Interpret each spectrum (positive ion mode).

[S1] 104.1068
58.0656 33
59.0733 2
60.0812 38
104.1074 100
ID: Peaks explained: 60.0812 C3H10N+, 58.0656 C3H8N+. [M]+ of C5H14NO: Choline, C[N+](C)(C)CCO. Likely class: Organonitrogen compounds. Confidence 0.92. Elutes at 14.8 min. Energy setting: 53.
Structure candidates for C5H14NO [M]+, most likely first: Choline, C[N+](C)(C)CCO, p=0.92; none of these, p=0.08

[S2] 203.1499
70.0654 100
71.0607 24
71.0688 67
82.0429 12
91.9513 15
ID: Peaks explained: 71.0607 C3H7N2+, 70.0654 C4H8N+. The ion is C8H19N4O2+. Likely class: Carboxylic acids and derivatives. Confidence 0.94. Elutes at 15.0 min. Energy setting: 53.
Structure candidates for C8H18N4O2 [M+H]+, most likely first: Symmetric dimethylarginine, CN=C(NC)NCCCC(N)C(=O)O, p=0.16; none of these, p=0.84

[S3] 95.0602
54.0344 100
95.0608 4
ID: The ion is C5H7N2+. Confidence 1.00. Elutes at 15.2 min. Energy setting: 53.

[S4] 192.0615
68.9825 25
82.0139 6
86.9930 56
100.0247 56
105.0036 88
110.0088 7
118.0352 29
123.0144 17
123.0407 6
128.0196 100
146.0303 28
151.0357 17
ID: Unassigned. Elutes at 14.6 min. Energy setting: 53.

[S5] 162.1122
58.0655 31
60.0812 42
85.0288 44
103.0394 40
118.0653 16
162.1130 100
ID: The ion is C7H16NO3+. Confidence 1.00. Elutes at 14.8 min. Energy setting: 53.

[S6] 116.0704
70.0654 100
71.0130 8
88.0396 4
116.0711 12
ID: Assigned ions: 71.0130 C3H3O2+, 70.0654 C4H8N+. The ion is C5H10NO2+. Likely class: Carboxylic acids and derivatives. Possibly formed in the source. Confidence 1.00. Elutes at 14.9 min. Energy setting: 53.

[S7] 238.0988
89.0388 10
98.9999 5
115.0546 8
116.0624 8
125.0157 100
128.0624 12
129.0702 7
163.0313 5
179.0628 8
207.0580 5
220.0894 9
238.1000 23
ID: Main product ions: 129.0702 C10H9+, 125.0157 C7H6Cl+, 115.0546 C9H7+, 89.0388 C7H5+. [M+H]+ of Ketamine (C13H16ClNO); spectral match. CNC1(c2ccccc2Cl)CCCCC1=O Isomers are not excluded. Elutes at 14.7 min. Energy setting: 53.

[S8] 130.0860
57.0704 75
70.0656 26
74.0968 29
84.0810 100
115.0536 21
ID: Assigned ions: 84.0810 C5H10N+, 74.0968 C4H12N+, 70.0656 C4H8N+, 57.0704 C4H9+. The ion is C6H12NO2+. Confidence 1.00. Elutes at 14.8 min. Energy setting: 53.
Structure candidates for C6H11NO2 [M+H]+, most likely first: Pipecolic acid, O=C(O)C1CCCCN1, p=0.34; none of these, p=0.66

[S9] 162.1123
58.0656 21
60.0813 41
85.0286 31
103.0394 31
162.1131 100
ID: Main product ions: 103.0394 C4H7O3+, 60.0813 C3H10N+. The ion is C7H16NO3+. Confidence 1.00. Elutes at 15.2 min. Energy setting: 53.

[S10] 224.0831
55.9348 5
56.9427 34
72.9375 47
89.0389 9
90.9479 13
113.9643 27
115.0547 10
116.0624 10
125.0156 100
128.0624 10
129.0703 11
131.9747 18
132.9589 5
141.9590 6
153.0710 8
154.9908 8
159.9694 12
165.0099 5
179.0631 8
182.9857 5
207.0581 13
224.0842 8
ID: Main product ions: 207.0581 C12H12ClO+, 129.0703 C10H9+, 125.0156 C7H6Cl+, 115.0547 C9H7+. The ion is C12H15ClNO+. Likely class: Benzene and substituted derivatives. Confidence 1.00. Elutes at 15.4 min. Energy setting: 53.

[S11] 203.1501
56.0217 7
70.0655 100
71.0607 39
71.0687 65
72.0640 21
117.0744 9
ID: Main product ions: 71.0607 C3H7N2+, 70.0655 C4H8N+. Likely formula C8H18N4O2 ([M+H]+, ion C8H19N4O2+). Likely class: Carboxylic acids and derivatives. Confidence 0.97. Elutes at 14.6 min. Energy setting: 53.
Structure candidates for C8H18N4O2 [M+H]+, most likely first: Symmetric dimethylarginine, CN=C(NC)NCCCC(N)C(=O)O, p=0.38; C[N+](C)=C(N)NCCCC(N)C(=O)[O-], p=0.05; none of these, p=0.57

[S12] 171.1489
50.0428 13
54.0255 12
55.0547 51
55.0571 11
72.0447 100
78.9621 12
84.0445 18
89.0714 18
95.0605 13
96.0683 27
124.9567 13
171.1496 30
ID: Main product ions: 89.0714 C3H9N2O+, 84.0445 C4H6NO+, 72.0447 C3H6NO+, 55.0547 C4H7+. Likely formula C9H18N2O ([M+H]+, ion C9H19N2O+). Confidence 0.91. Elutes at 14.6 min. Energy setting: 53.
Structure candidates for C9H18N2O [M+H]+, most likely first: 3-Cyclohexyl-1,1-dimethylurea, CN(C)C(=O)NC1CCCCC1, p=0.16; none of these, p=0.84

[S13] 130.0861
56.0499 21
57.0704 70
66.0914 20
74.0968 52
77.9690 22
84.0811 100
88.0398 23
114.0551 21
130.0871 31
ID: Assigned ions: 114.0551 C5H8NO2+, 88.0398 C3H6NO2+, 84.0811 C5H10N+, 74.0968 C4H12N+, 57.0704 C4H9+, 56.0499 C3H6N+. The ion is C6H12NO2+. Possibly formed in the source. Confidence 1.00. Elutes at 15.2 min. Energy setting: 53.

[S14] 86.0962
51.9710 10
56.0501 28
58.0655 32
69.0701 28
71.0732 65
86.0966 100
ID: Fragment formulas: 69.0701 C5H9+, 58.0655 C3H8N+, 56.0501 C3H6N+. The ion is C5H12N+. Confidence 1.00. Elutes at 14.5 min. Energy setting: 53.

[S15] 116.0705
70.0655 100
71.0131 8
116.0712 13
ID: Peaks explained: 71.0131 C3H3O2+, 70.0655 C4H8N+. The ion is C5H10NO2+. Possibly formed in the source. Confidence 1.00. Elutes at 14.5 min. Energy setting: 53.

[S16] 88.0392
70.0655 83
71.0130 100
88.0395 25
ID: The ion is C3H6NO2+. Confidence 0.99. Elutes at 14.6 min. Energy setting: 53.

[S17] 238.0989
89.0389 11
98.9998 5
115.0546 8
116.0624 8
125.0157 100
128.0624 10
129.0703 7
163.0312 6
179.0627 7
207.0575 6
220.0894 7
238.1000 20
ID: Marker ions: 125.0157 chlorobenzyl. Ketamine, C13H16ClNO, [M+H]+, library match (level 2). SMILES CNC1(c2ccccc2Cl)CCCCC1=O Regioisomers cannot be ruled out by MS2. Elutes at 15.1 min. Energy setting: 53.

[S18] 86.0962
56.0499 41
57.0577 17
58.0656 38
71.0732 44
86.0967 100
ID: Assigned ions: 58.0656 C3H8N+, 56.0499 C3H6N+. The ion is C5H12N+. Likely class: Organonitrogen compounds. Possibly formed in the source. Confidence 1.00. Elutes at 14.8 min. Energy setting: 53.

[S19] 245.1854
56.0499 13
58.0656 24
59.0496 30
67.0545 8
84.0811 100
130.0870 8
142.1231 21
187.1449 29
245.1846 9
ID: Main product ions: 84.0811 C5H10N+, 59.0496 C3H7O+. The ion is C12H25N2O3+. Confidence 0.98. Elutes at 14.5 min. Energy setting: 53.

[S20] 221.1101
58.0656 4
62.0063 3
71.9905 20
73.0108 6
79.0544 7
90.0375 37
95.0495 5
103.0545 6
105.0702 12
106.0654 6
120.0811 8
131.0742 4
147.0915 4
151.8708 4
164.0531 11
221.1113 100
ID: Neutral formula C12H16N2S ([M+H]+); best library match Xylazine, SMILES C1CN=C(Nc2c(C)cccc2C)SC1. Regioisomers cannot be ruled out by MS2. Belongs to Benzenoids > Benzene and substituted derivatives. Elutes at 14.8 min. Energy setting: 53.

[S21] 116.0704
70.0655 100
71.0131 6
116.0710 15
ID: Fragment formulas: 71.0131 C3H3O2+, 70.0655 C4H8N+. Likely formula C5H9NO2 ([M+H]+, ion C5H10NO2+). Likely class: Carboxylic acids and derivatives. Confidence 0.85. Elutes at 15.3 min. Energy setting: 53.
Structure candidates for C5H9NO2 [M+H]+, most likely first: Proline, O=C(O)C1CCCN1, p=0.41; none of these, p=0.59

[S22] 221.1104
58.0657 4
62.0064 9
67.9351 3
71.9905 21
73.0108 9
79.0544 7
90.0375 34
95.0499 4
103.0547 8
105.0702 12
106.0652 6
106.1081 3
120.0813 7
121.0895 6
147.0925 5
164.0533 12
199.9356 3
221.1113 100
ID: Fragments: 164.0533 C9H10NS+, 90.0375 C3H8NS+, 71.9905 C2H2NS+. [M+H]+, C12H16N2S, Cc1cccc(C)c1NC1=NCCCS1, Xylazine [level 2]. Elutes at 15.2 min. Energy setting: 53.

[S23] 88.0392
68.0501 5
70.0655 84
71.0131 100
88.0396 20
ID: The ion is C3H6NO2+. Confidence 0.99. Elutes at 14.9 min. Energy setting: 53.

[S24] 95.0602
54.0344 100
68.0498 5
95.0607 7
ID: Peaks explained: 68.0498 C4H6N+, 54.0344 C3H4N+. The ion is C5H7N2+. Possibly formed in the source. Confidence 0.98. Elutes at 14.8 min. Energy setting: 53.

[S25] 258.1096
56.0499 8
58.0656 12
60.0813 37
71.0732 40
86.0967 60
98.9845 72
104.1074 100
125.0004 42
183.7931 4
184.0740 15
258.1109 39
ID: Fragments: 104.1074 C5H14NO+, 98.9845 H4O4P+, 86.0967 C5H12N+. C8H21NO6P, seen as [M]+. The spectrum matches Glycero-3-phosphocholine, C[N+](C)(C)CCOP(=O)(O)OCC(O)CO (MSI level 2). Class: Lipids and lipid-like molecules / Glycerophospholipids. Elutes at 14.5 min. Energy setting: 53.

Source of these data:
Sample origin: Rattus norvegicus
MS platform: Thermo Q Exactive Orbitrap
Material: serum
Treatment: fluoxetine
Time: 3 weeks treatment
Health: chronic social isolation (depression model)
Dose: 15 mg/kg/day
Run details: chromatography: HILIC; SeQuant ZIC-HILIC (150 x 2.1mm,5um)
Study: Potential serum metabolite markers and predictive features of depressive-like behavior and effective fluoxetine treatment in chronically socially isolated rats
